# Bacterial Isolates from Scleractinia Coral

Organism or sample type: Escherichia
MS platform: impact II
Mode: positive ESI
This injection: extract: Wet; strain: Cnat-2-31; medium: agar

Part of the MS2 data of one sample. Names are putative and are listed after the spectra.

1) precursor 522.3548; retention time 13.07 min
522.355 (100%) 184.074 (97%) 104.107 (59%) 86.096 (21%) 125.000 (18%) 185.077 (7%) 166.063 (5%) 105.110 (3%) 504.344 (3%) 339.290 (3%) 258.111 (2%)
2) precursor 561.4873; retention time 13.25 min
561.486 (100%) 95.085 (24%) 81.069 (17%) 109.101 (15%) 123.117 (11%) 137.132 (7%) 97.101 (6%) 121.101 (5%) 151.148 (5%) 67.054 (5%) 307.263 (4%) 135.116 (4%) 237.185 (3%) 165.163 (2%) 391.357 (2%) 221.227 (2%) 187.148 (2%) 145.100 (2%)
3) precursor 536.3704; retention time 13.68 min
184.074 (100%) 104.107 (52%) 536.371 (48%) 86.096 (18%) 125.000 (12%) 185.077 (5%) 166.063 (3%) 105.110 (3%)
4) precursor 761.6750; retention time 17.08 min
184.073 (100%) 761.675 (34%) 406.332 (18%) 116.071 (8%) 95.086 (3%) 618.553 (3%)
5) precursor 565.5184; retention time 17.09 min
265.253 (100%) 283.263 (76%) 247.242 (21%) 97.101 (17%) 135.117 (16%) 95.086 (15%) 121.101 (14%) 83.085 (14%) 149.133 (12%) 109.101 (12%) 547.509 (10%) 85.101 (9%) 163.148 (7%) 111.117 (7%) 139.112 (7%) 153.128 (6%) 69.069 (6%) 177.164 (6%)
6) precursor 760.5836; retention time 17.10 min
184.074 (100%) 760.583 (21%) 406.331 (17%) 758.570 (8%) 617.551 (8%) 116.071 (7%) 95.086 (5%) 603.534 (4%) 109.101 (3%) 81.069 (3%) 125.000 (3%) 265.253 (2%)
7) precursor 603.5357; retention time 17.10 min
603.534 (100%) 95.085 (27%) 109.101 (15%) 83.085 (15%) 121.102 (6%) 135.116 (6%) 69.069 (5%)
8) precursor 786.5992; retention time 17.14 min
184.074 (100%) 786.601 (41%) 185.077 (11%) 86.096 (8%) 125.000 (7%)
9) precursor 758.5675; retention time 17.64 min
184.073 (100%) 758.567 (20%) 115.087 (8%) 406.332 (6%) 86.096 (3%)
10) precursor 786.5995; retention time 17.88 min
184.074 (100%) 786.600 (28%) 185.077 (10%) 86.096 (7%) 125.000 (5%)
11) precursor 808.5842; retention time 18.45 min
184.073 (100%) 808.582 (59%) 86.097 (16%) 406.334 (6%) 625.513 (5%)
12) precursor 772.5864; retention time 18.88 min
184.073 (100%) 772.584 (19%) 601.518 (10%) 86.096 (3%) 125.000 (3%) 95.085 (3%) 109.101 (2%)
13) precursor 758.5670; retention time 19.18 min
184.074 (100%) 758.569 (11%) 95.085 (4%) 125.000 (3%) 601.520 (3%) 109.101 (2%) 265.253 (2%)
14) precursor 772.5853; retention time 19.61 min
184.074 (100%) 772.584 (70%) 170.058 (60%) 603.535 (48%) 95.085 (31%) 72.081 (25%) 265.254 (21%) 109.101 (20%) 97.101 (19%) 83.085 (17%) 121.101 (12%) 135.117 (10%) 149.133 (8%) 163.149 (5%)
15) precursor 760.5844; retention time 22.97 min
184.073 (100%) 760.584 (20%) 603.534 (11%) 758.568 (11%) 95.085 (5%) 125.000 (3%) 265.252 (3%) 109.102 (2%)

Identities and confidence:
1 (522.3548): [M+H]+ of LPC 18:1, C26H52NO7P (rule-based lipid annotation).
Peaks: 86.096 C5H12N+; 104.107 C5H14NO+; 125.000 C2H6O4P+; 166.063 C5H13NO3P+; 522.355 C26H53NO7P+ precursor
2 (561.4873): The ion is C36H65O4+.
Peaks: 67.054 C5H7+; 81.069 C6H9+; 95.085 C7H11+; 97.101 C7H13+; 109.101 C8H13+; 121.101 C9H13+; 123.117 C9H15+; 135.116 C10H15+; 137.132 C10H17+; 151.148 C11H19+; 165.163 C12H21+; 187.148 C14H19+; 237.185 C15H25O2+; 307.263 C20H35O2+; 391.357 C26H47O2+; 561.486 C36H65O4+ precursor
3 (536.3704): Lipid: LPC 19:1 (C27H54NO7P, [M+H]+).
Peaks: 86.096 C5H12N+; 104.107 C5H14NO+; 125.000 C2H6O4P+; 536.371 C27H55NO7P+ precursor
4 (761.6750): Unknown.
5 (565.5184): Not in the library, but it fragments like DG 36:2 offset by -56.0262 = -C3H4O. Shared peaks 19, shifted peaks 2. That gives C36H68O4 ([M+H]+). The formula is firmer than the structure.
Peaks: 69.069 C5H9+; 83.085 C6H11+; 85.101 C6H13+; 95.086 C7H11+; 97.101 C7H13+; 109.101 C8H13+; 111.117 C8H15+; 121.101 C9H13+; 135.117 C10H15+; 139.112 C9H15O+; 149.133 C11H17+; 153.128 C10H17O+; 163.148 C12H19+; 177.164 C13H21+; 247.242 C18H31+; 265.253 C18H33O+; 283.263 C18H35O2+; 547.509 C36H67O3+ loss of H2O
6 (760.5836): Level 3: PC 34:1 | C42H82NO8P | [M+H]+.
Peaks: 95.086 C7H11+; 116.071 C5H10NO2+; 406.331 C25H44NO3+; 603.534 C39H71O4+; 617.551 C40H73O4+; 760.583 C42H83NO8P+ precursor
7 (603.5357): Ion formula probably C39H71O4+.
Peaks: 69.069 C5H9+; 83.085 C6H11+; 95.085 C7H11+; 109.101 C8H13+; 121.102 C9H13+; 135.116 C10H15+; 603.534 C39H71O4+ precursor
8 (786.5992): Level 3: PC 36:2 | C44H84NO8P | [M+H]+.
Peaks: 86.096 C5H12N+; 125.000 C2H6O4P+; 786.601 C44H85NO8P+ precursor
9 (758.5675): Lipid: PC 34:2 (C42H80NO8P, [M+H]+).
Peaks: 406.332 C25H44NO3+; 758.567 C42H81NO8P+ precursor
10 (786.5995): [M+H]+ of PC 36:2, C44H84NO8P (rule-based lipid annotation). Sum composition; the individual chains are not resolved.
Peaks: 86.096 C5H12N+; 125.000 C2H6O4P+; 786.600 C44H85NO8P+ precursor
11 (808.5842): Lipid PC 38:5 (C46H82NO8P, [M+H]+); chains and positions are not fixed.
Peaks: 86.097 C5H12N+; 808.582 C46H83NO8P+ precursor
12 (772.5864): The ion is C43H83NO8P+.
Peaks: 601.518 C39H69O4+; 772.584 C43H83NO8P+ precursor
13 (758.5670): Lipid: PC 34:2 (C42H80NO8P, [M+H]+).
Peaks: 95.085 C7H11+; 758.569 C42H81NO8P+ precursor
14 (772.5853): The ion is C43H83NO8P+. Estimated probability 0.99.
Peaks: 72.081 C4H10N+; 83.085 C6H11+; 95.085 C7H11+; 97.101 C7H13+; 109.101 C8H13+; 121.101 C9H13+; 135.117 C10H15+; 149.133 C11H17+; 163.149 C12H19+; 170.058 C4H13NO4P+; 603.535 C39H71O4+; 772.584 C43H83NO8P+ precursor
15 (760.5844): Level 3: PC 34:1 | C42H82NO8P | [M+H]+.
Peaks: 95.085 C7H11+; 603.534 C39H71O4+; 760.584 C42H83NO8P+ precursor
